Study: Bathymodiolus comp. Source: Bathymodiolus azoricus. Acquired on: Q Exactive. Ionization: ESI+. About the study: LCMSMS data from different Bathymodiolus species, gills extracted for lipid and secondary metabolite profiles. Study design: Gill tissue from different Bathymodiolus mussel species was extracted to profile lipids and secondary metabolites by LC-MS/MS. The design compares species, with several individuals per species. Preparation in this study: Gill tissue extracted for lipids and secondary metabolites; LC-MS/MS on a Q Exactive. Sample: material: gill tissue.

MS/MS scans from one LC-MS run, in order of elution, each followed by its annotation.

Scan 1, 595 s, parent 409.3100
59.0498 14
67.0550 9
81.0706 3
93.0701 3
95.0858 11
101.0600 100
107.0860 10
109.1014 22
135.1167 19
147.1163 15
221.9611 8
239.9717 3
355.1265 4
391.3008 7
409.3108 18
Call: Best ion formula, uncertain: C28H41O2+.

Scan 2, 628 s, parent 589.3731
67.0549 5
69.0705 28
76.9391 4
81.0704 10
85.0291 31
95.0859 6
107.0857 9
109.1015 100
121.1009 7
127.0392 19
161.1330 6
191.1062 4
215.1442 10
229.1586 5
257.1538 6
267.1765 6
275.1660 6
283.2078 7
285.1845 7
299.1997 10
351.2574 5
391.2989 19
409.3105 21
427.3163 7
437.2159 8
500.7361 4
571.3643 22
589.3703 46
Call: Fragment formulas: 571.3643 C34H51O7+, 109.1015 C8H13+, 85.0291 C4H5O2+, 69.0705 C5H9+. Composition C34H53O8+; not identified further.

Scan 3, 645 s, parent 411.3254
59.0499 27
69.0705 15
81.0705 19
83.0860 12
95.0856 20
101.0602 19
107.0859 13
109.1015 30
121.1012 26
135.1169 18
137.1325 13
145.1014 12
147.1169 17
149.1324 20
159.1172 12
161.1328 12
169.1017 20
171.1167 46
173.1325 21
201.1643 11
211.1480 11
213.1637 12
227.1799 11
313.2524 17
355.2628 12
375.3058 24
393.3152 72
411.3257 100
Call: Fragments: 393.3152 C28H41O+, 171.1167 C13H15+, 109.1015 C8H13+, 59.0499 C3H7O+. Composition C28H43O2+; not identified further. Likely class: Steroids and steroid derivatives.
